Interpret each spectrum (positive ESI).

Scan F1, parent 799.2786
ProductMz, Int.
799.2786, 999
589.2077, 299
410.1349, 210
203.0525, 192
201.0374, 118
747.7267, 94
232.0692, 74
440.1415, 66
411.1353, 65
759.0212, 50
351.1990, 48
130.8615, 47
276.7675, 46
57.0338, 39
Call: Ion C38H48NaO17+, likely [M+Na]+ of C38H48O17; structure open. Retention 310 s.
Peaks: 799.2786 C38H48NaO17+ precursor; 589.2077 C31H34NaO10+; 203.0525 C6H12NaO6+; 201.0374 C6H10NaO6+; 57.0338 C3H5O+

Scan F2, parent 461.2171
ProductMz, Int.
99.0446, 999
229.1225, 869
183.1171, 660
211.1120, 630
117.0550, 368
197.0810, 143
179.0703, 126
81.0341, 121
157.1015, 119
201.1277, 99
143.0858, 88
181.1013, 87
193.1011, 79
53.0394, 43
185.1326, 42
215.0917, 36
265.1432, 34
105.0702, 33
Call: Ion C25H33O8+, likely [M+H]+ of C25H32O8; structure open. Retention 308 s.
Peaks: 229.1225 C15H17O2+; 211.1120 C15H15O+; 201.1277 C14H17O+; 197.0810 C10H13O4+; 193.1011 C15H13+; 185.1326 C14H17+; 183.1171 C14H15+; 181.1013 C14H13+; 179.0703 C10H11O3+; 157.1015 C12H13+; 143.0858 C11H11+; 117.0550 C5H9O3+; 99.0446 C5H7O2+; 81.0341 C5H5O+; 53.0394 C4H5+

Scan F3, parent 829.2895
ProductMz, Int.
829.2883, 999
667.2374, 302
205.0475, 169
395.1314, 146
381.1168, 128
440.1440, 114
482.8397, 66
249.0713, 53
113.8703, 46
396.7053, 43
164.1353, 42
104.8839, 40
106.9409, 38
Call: Ion C39H50NaO18+, likely [M+Na]+ of C39H50O18; structure open. Likely class: Lignan glycosides. Retention 303 s.
Peaks: 829.2883 C39H50NaO18+ precursor; 667.2374 C33H40NaO13+; 440.1440 C22H25NaO8+•; 395.1314 C17H24NaO9+; 205.0475 C9H10NaO4+
Possible structures for C39H50O18 [M+Na]+ (probability): COc1cc(C2OCC3C(c4cc(OC)c(OC(CO)C(O)c5cc(OC)c(OC6OC(CO)C(O)C(O)C6O)c(OC)c5)c(OC)c4)OCC23)cc(OC)c1O (29%); COc1cc(C(O)C(CO)Oc2c(OC)cc(C3OCC4C(c5cc(OC)c(OC6OC(CO)C(O)C(O)C6O)c(OC)c5)OCC34)cc2OC)cc(OC)c1O (7%); COc1cc(C2OCC3C(c4cc(OC)c(OC(CO)C(O)c5ccc(OC)c(OC6OC(CO)C(O)C(O)C6O)c5OC)c(OC)c4)OCC23)cc(OC)c1O (in silico) (3%); not listed (61%)

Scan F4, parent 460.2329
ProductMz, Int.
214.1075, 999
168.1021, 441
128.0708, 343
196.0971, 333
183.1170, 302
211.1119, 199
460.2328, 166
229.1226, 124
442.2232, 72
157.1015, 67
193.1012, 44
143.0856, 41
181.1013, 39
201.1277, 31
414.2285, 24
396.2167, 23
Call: Ion C25H34NO7+, likely [M+H]+ of C25H33NO7; structure open. Likely class: Prenol lipids. Retention 299 s.
Peaks: 460.2328 C25H34NO7+ precursor; 442.2232 C25H32NO6+ (H2O lost); 229.1226 C15H17O2+; 214.1075 C10H16NO4+; 211.1119 C15H15O+; 196.0971 C10H14NO3+; 193.1012 C15H13+; 183.1170 C14H15+; 168.1021 C9H14NO2+; 157.1015 C12H13+; 143.0856 C11H11+; 128.0708 C6H10NO2+

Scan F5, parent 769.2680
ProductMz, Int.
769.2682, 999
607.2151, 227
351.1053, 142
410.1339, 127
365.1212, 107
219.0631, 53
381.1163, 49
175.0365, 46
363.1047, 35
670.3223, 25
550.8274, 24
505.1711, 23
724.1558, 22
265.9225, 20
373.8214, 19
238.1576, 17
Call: Ion C37H46NaO16+, likely [M+Na]+ of C37H46O16; structure open. Retention 300 s.
Peaks: 769.2682 C37H46NaO16+ precursor; 607.2151 C31H36NaO11+; 410.1339 C21H23NaO7+•; 381.1163 C16H22NaO9+; 365.1212 C16H22NaO8+; 363.1047 C16H20NaO8+; 351.1053 C15H20NaO8+; 219.0631 C10H12NaO4+; 175.0365 C8H8NaO3+
Possible structures for C37H46O16 [M+Na]+ (probability): COc1cc(C2OCC3C(c4cc(OC)c(OC(CO)C(O)c5ccc(OC6OC(CO)C(O)C(O)C6O)c(OC)c5)c(OC)c4)OCC23)ccc1O (in silico) (14%); COc1cc(C2OC(c3cc(OC)c(OC(CO)C(O)c4ccc(OC5OC(CO)C(O)C(O)C5O)c(OC)c4)c(OC)c3)C3COCC23)ccc1O (4%); not listed (82%)

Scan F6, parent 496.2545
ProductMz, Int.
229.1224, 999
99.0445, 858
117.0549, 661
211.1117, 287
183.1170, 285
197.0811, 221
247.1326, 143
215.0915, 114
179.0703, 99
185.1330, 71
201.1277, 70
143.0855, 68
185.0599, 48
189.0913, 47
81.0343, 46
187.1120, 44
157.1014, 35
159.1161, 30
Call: Ion C25H38NO9+, likely [M+NH4]+ of C25H34O9; structure open. Likely class: Prenol lipids. Retention 305 s.
Peaks: 247.1326 C15H19O3+; 229.1224 C15H17O2+; 215.0915 C10H15O5+; 211.1117 C15H15O+; 201.1277 C14H17O+; 197.0811 C10H13O4+; 189.0913 C12H13O2+; 187.1120 C13H15O+; 185.1330 C14H17+; 185.0599 C12H9O2+; 183.1170 C14H15+; 179.0703 C10H11O3+; 143.0855 C11H11+; 117.0549 C5H9O3+; 99.0445 C5H7O2+; 81.0343 C5H5O+

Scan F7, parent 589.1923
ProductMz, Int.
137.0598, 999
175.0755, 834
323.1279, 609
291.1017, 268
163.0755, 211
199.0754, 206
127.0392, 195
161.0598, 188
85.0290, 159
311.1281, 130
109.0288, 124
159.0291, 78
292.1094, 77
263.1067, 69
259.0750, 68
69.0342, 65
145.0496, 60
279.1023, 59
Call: Ion formula C29H33O13+; adduct and structure open. Retention 297 s.
Peaks: 323.1279 C20H19O4+; 311.1281 C19H19O4+; 291.1017 C19H15O3+; 279.1023 C18H15O3+; 263.1067 C18H15O2+; 259.0750 C18H11O2+; 199.0754 C13H11O2+; 175.0755 C11H11O2+; 163.0755 C10H11O2+; 161.0598 C10H9O2+; 159.0291 C6H7O5+; 145.0496 C6H9O4+; 137.0598 C8H9O2+; 127.0392 C6H7O3+; 109.0288 C6H5O2+; 85.0290 C4H5O2+; 69.0342 C4H5O+

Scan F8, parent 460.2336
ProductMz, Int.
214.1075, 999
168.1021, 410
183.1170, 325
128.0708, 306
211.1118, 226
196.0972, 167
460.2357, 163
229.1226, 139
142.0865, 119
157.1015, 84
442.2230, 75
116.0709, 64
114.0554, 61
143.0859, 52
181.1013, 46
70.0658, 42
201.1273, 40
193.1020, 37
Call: Ion C25H34NO7+, likely [M+H]+ of C25H33NO7; structure open. Likely class: Prenol lipids. Retention 297 s.
Peaks: 460.2357 C25H34NO7+ precursor; 442.2230 C25H32NO6+ (H2O lost); 229.1226 C15H17O2+; 214.1075 C10H16NO4+; 211.1118 C15H15O+; 196.0972 C10H14NO3+; 183.1170 C14H15+; 181.1013 C14H13+; 168.1021 C9H14NO2+; 157.1015 C12H13+; 143.0859 C11H11+; 142.0865 C7H12NO2+; 128.0708 C6H10NO2+; 116.0709 C5H10NO2+; 114.0554 C5H8NO2+; 70.0658 C4H8N+

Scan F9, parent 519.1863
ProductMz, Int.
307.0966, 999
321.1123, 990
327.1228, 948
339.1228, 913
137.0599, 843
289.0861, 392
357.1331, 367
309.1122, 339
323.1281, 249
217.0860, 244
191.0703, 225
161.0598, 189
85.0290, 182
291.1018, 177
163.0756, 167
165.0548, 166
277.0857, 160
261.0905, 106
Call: Ion formula C26H31O11+; adduct and structure open. Retention 303 s.
Peaks: 357.1331 C20H21O6+; 339.1228 C20H19O5+; 327.1228 C19H19O5+; 323.1281 C20H19O4+; 321.1123 C20H17O4+; 309.1122 C19H17O4+; 307.0966 C19H15O4+; 291.1018 C19H15O3+; 277.0857 C18H13O3+; 261.0905 C18H13O2+; 217.0860 C13H13O3+; 191.0703 C11H11O3+; 165.0548 C9H9O3+; 163.0756 C10H11O2+; 161.0598 C10H9O2+; 137.0599 C8H9O2+; 85.0290 C4H5O2+

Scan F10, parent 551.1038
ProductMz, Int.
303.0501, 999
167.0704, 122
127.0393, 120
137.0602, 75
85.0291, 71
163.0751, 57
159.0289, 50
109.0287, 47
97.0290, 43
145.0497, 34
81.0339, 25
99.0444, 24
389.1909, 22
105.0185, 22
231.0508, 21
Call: Level 2: Quercetin 3-O-malonylglucoside | C24H22O15 | [M+H]+ | O=C(O)CC(=O)OCC1OC(Oc2c(-c3ccc(O)c(O)c3)oc3cc(O)cc(O)c3c2=O)C(O)C(O)C1O Stereochemistry is not determined. Class: Flavonoids. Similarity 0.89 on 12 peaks. Retention 309 s.
Peaks: 303.0501 C15H11O7+; 231.0508 C9H11O7+; 159.0289 C6H7O5+; 145.0497 C6H9O4+; 127.0393 C6H7O3+; 109.0287 C6H5O2+; 105.0185 C3H5O4+; 99.0444 C5H7O2+; 97.0290 C5H5O2+; 85.0291 C4H5O2+; 81.0339 C5H5O+

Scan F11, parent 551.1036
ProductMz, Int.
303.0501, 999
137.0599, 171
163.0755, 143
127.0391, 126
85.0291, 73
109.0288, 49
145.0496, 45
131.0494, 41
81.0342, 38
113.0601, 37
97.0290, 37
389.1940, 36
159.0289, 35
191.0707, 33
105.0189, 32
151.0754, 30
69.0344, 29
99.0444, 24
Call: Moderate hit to Quercetin 3-O-malonylglucoside, O=C(O)CC(=O)OCC1OC(Oc2c(-c3ccc(O)c(O)c3)oc3cc(O)cc(O)c3c2=O)C(O)C(O)C1O; C24H22O15 as [M+H]+. The formula is firmer than the structure. Belongs to Flavonoids. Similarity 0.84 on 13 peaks. Retention 308 s.
Peaks: 303.0501 C15H11O7+; 159.0289 C6H7O5+; 145.0496 C6H9O4+; 127.0391 C6H7O3+; 109.0288 C6H5O2+; 105.0189 C3H5O4+; 99.0444 C5H7O2+; 97.0290 C5H5O2+; 85.0291 C4H5O2+; 81.0342 C5H5O+; 69.0344 C4H5O+

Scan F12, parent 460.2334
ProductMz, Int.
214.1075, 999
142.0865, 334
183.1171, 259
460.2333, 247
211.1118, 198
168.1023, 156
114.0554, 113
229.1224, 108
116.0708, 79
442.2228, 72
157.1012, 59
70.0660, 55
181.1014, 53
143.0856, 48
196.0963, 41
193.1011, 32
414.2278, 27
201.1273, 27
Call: Ion C25H34NO7+, likely [M+H]+ of C25H33NO7; structure open. Likely class: Prenol lipids. Retention 304 s.
Peaks: 460.2333 C25H34NO7+ precursor; 442.2228 C25H32NO6+ (H2O lost); 229.1224 C15H17O2+; 214.1075 C10H16NO4+; 211.1118 C15H15O+; 196.0963 C10H14NO3+; 183.1171 C14H15+; 181.1014 C14H13+; 168.1023 C9H14NO2+; 157.1012 C12H13+; 143.0856 C11H11+; 142.0865 C7H12NO2+; 116.0708 C5H10NO2+; 114.0554 C5H8NO2+; 70.0660 C4H8N+

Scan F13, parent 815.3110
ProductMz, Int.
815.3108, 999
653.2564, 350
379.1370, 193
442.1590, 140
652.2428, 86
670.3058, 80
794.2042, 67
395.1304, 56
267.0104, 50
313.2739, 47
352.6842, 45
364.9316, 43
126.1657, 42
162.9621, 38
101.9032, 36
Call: Not annotated. Retention 298 s.

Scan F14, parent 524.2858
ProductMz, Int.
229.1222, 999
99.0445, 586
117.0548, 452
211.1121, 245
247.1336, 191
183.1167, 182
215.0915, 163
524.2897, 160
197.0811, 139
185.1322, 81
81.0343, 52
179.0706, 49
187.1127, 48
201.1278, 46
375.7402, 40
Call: Ion C27H42NO9+, likely [M+NH4]+ of C27H38O9; structure open. Likely class: Prenol lipids. Retention 304 s.
Peaks: 524.2897 C27H42NO9+ precursor; 247.1336 C15H19O3+; 229.1222 C15H17O2+; 215.0915 C10H15O5+; 211.1121 C15H15O+; 201.1278 C14H17O+; 197.0811 C10H13O4+; 187.1127 C13H15O+; 185.1322 C14H17+; 183.1167 C14H15+; 179.0706 C10H11O3+; 117.0548 C5H9O3+; 99.0445 C5H7O2+; 81.0343 C5H5O+

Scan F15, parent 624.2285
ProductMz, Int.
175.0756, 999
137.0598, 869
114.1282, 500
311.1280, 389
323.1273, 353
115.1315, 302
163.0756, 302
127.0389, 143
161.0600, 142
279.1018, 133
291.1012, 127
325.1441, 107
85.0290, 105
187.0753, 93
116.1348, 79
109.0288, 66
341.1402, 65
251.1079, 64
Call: Ion formula C29H38NO14+; adduct and structure open. Retention 299 s.
Peaks: 341.1402 C20H21O5+; 325.1441 C20H21O4+; 323.1273 C20H19O4+; 311.1280 C19H19O4+; 291.1012 C19H15O3+; 279.1018 C18H15O3+; 251.1079 C17H15O2+; 187.0753 C12H11O2+; 175.0756 C11H11O2+; 163.0756 C10H11O2+; 161.0600 C10H9O2+; 137.0598 C8H9O2+; 127.0389 C6H7O3+; 109.0288 C6H5O2+; 85.0290 C4H5O2+

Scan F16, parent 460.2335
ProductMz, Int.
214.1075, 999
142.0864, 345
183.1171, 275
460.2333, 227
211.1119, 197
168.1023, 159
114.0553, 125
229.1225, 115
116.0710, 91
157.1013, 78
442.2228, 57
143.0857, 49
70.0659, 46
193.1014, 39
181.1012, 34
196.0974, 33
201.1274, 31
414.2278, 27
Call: Ion C25H34NO7+, likely [M+H]+ of C25H33NO7; structure open. Retention 302 s.
Peaks: 460.2333 C25H34NO7+ precursor; 442.2228 C25H32NO6+ (H2O lost); 229.1225 C15H17O2+; 214.1075 C10H16NO4+; 211.1119 C15H15O+; 183.1171 C14H15+; 168.1023 C9H14NO2+; 157.1013 C12H13+; 143.0857 C11H11+; 142.0864 C7H12NO2+; 116.0710 C5H10NO2+; 114.0553 C5H8NO2+; 70.0659 C4H8N+

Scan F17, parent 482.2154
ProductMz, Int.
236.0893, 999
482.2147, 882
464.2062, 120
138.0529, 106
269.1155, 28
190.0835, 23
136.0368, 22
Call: Ion C25H33NNaO7+, likely [M+Na]+ of C25H33NO7; structure open. Another ion of the same compound would help confirm this. Retention 304 s.
Peaks: 482.2147 C25H33NNaO7+ precursor; 464.2062 C25H31NNaO6+ (H2O lost); 236.0893 C10H15NNaO4+; 138.0529 C5H9NNaO2+

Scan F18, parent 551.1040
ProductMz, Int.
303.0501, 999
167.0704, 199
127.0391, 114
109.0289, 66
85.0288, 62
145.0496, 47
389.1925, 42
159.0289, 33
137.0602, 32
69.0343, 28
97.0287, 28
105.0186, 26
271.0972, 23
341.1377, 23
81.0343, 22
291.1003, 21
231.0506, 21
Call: Quercetin 3-O-malonylglucoside, C24H22O15, [M+H]+, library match (level 2). SMILES c1(O)cc(O)c2c(=O)c(OC3OC(COC(=O)CC(=O)O)C(O)C(O)C3O)c(-c3ccc(O)c(O)c3)oc2c1 Stereochemistry is not determined. (Phenylpropanoids and polyketides > Flavonoids). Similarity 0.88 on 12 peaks. Retention 310 s.
Peaks: 303.0501 C15H11O7+; 231.0506 C9H11O7+; 159.0289 C6H7O5+; 145.0496 C6H9O4+; 127.0391 C6H7O3+; 109.0289 C6H5O2+; 105.0186 C3H5O4+; 97.0287 C5H5O2+; 85.0288 C4H5O2+; 81.0343 C5H5O+; 69.0343 C4H5O+

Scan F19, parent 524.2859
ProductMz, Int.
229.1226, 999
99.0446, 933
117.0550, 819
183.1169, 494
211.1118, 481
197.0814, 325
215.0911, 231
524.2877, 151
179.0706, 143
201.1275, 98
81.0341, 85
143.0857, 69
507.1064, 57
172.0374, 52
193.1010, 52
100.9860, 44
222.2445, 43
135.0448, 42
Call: Ion C27H42NO9+, likely [M+NH4]+ of C27H38O9; structure open. Likely class: Prenol lipids. Retention 308 s.
Peaks: 524.2877 C27H42NO9+ precursor; 229.1226 C15H17O2+; 215.0911 C10H15O5+; 211.1118 C15H15O+; 201.1275 C14H17O+; 197.0814 C10H13O4+; 193.1010 C15H13+; 183.1169 C14H15+; 179.0706 C10H11O3+; 143.0857 C11H11+; 135.0448 C8H7O2+; 117.0550 C5H9O3+; 99.0446 C5H7O2+; 81.0341 C5H5O+

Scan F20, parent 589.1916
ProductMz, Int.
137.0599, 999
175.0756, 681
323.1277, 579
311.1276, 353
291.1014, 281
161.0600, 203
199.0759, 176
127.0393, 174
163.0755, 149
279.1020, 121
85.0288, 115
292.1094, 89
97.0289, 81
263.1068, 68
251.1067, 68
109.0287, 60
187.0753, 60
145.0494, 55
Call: Ion formula C29H33O13+; adduct and structure open. Retention 300 s.
Peaks: 323.1277 C20H19O4+; 311.1276 C19H19O4+; 291.1014 C19H15O3+; 279.1020 C18H15O3+; 263.1068 C18H15O2+; 251.1067 C17H15O2+; 199.0759 C13H11O2+; 187.0753 C12H11O2+; 175.0756 C11H11O2+; 163.0755 C10H11O2+; 161.0600 C10H9O2+; 145.0494 C6H9O4+; 137.0599 C8H9O2+; 127.0393 C6H7O3+; 109.0287 C6H5O2+; 97.0289 C5H5O2+; 85.0288 C4H5O2+

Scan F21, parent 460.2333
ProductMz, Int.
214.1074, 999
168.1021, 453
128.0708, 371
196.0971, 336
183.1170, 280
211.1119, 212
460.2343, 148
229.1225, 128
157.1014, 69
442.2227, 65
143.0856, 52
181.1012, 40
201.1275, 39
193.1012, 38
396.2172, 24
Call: Ion C25H34NO7+, likely [M+H]+ of C25H33NO7; structure open. Likely class: Prenol lipids. Retention 298 s.
Peaks: 460.2343 C25H34NO7+ precursor; 442.2227 C25H32NO6+ (H2O lost); 229.1225 C15H17O2+; 214.1074 C10H16NO4+; 211.1119 C15H15O+; 196.0971 C10H14NO3+; 183.1170 C14H15+; 181.1012 C14H13+; 168.1021 C9H14NO2+; 157.1014 C12H13+; 143.0856 C11H11+; 128.0708 C6H10NO2+

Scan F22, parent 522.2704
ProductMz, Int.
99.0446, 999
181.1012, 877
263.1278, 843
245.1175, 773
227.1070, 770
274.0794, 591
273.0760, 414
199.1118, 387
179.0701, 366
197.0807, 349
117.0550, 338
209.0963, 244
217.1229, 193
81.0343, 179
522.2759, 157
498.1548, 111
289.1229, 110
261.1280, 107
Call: Ion C27H40NO9+, likely [M+NH4]+ of C27H36O9; structure open. Retention 310 s.
Peaks: 522.2759 C27H40NO9+ precursor; 273.0760 C15H13O5+; 263.1278 C15H19O4+; 261.1280 C19H17O+; 245.1175 C15H17O3+; 227.1070 C15H15O2+; 217.1229 C14H17O2+; 209.0963 C15H13O+; 199.1118 C14H15O+; 197.0807 C10H13O4+; 181.1012 C14H13+; 179.0701 C10H11O3+; 117.0550 C5H9O3+; 99.0446 C5H7O2+; 81.0343 C5H5O+

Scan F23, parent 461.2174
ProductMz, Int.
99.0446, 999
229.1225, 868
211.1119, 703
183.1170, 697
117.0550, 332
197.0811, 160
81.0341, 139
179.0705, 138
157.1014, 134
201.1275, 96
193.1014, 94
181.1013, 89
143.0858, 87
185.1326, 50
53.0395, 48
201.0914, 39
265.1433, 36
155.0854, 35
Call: Ion C25H33O8+, likely [M+H]+ of C25H32O8; structure open. Retention 307 s.
Peaks: 229.1225 C15H17O2+; 211.1119 C15H15O+; 201.1275 C14H17O+; 197.0811 C10H13O4+; 193.1014 C15H13+; 185.1326 C14H17+; 183.1170 C14H15+; 181.1013 C14H13+; 179.0705 C10H11O3+; 157.1014 C12H13+; 143.0858 C11H11+; 117.0550 C5H9O3+; 99.0446 C5H7O2+; 81.0341 C5H5O+; 53.0395 C4H5+

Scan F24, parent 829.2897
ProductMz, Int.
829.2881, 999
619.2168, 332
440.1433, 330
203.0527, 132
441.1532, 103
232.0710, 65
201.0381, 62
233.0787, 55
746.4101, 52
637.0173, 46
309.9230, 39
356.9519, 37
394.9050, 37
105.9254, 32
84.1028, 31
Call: Ion C39H50NaO18+, likely [M+Na]+ of C39H50O18; structure open. Likely class: Lignan glycosides. Retention 307 s.
Peaks: 829.2881 C39H50NaO18+ precursor; 619.2168 C32H36NaO11+; 233.0787 C11H14NaO4+; 232.0710 C11H13NaO4+•; 203.0527 C6H12NaO6+; 201.0381 C6H10NaO6+
Possible structures for C39H50O18 [M+Na]+ (probability): COc1cc(C(OC2OC(CO)C(O)C(O)C2O)C(CO)Oc2c(OC)cc(C3OCC4C(c5cc(OC)c(O)c(OC)c5)OCC34)cc2OC)cc(OC)c1O (in silico) (12%); not listed (88%)

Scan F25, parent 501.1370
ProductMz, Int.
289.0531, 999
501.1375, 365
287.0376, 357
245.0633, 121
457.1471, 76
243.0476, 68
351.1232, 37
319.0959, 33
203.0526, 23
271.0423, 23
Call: Ion C23H26NaO11+, likely [M+Na]+ of C23H26O11; structure open. Retention 301 s.
Peaks: 501.1375 C23H26NaO11+ precursor; 457.1471 C22H26NaO9+ (CO2 lost); 289.0531 C9H14NaO9+; 287.0376 C9H12NaO9+; 245.0633 C8H14NaO7+; 243.0476 C8H12NaO7+

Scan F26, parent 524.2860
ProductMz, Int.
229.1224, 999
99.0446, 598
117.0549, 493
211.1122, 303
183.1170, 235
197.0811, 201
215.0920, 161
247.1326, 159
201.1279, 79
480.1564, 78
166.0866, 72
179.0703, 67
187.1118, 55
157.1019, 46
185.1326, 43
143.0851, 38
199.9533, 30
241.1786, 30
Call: Ion C27H42NO9+, likely [M+NH4]+ of C27H38O9; structure open. Likely class: Prenol lipids. Retention 303 s.
Peaks: 247.1326 C15H19O3+; 229.1224 C15H17O2+; 215.0920 C10H15O5+; 211.1122 C15H15O+; 201.1279 C14H17O+; 197.0811 C10H13O4+; 187.1118 C13H15O+; 185.1326 C14H17+; 183.1170 C14H15+; 179.0703 C10H11O3+; 166.0866 C9H12NO2+; 157.1019 C12H13+; 117.0549 C5H9O3+; 99.0446 C5H7O2+

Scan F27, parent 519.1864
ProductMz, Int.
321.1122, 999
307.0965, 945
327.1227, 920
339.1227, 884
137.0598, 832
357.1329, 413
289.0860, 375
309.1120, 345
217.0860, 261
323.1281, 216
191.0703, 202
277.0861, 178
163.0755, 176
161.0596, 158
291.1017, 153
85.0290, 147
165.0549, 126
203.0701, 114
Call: Ion formula C26H31O11+; adduct and structure open. Retention 304 s.
Peaks: 357.1329 C20H21O6+; 339.1227 C20H19O5+; 327.1227 C19H19O5+; 323.1281 C20H19O4+; 321.1122 C20H17O4+; 309.1120 C19H17O4+; 307.0965 C19H15O4+; 291.1017 C19H15O3+; 277.0861 C18H13O3+; 217.0860 C13H13O3+; 203.0701 C12H11O3+; 191.0703 C11H11O3+; 165.0549 C9H9O3+; 163.0755 C10H11O2+; 161.0596 C10H9O2+; 137.0598 C8H9O2+; 85.0290 C4H5O2+

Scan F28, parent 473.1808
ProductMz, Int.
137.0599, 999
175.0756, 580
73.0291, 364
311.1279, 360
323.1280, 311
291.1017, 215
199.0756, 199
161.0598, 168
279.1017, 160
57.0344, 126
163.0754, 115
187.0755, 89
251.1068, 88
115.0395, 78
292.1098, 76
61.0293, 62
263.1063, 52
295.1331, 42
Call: Ion formula C25H29O9+; adduct and structure open. Retention 299 s.
Peaks: 323.1280 C20H19O4+; 311.1279 C19H19O4+; 295.1331 C19H19O3+; 291.1017 C19H15O3+; 279.1017 C18H15O3+; 263.1063 C18H15O2+; 251.1068 C17H15O2+; 199.0756 C13H11O2+; 187.0755 C12H11O2+; 175.0756 C11H11O2+; 163.0754 C10H11O2+; 161.0598 C10H9O2+; 137.0599 C8H9O2+; 115.0395 C5H7O3+; 73.0291 C3H5O2+; 61.0293 C2H5O2+; 57.0344 C3H5O+

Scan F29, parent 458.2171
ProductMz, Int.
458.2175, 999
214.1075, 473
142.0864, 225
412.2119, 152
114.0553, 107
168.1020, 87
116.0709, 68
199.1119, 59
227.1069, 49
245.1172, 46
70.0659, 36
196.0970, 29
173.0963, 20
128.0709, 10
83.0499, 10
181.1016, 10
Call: Ion formula C25H32NO7+; adduct and structure open. Retention 300 s.
Peaks: 458.2175 C25H32NO7+ precursor; 412.2119 C24H30NO5+ (CH2O2 lost); 245.1172 C15H17O3+; 227.1069 C15H15O2+; 214.1075 C10H16NO4+; 199.1119 C14H15O+; 196.0970 C10H14NO3+; 173.0963 C12H13O+; 168.1020 C9H14NO2+; 142.0864 C7H12NO2+; 116.0709 C5H10NO2+; 114.0553 C5H8NO2+; 70.0659 C4H8N+

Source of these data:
Source: Liatris spicata
MS platform: Orbitrap Fusion
Setting: botanical garden, adult live plants
Material: flower
Study: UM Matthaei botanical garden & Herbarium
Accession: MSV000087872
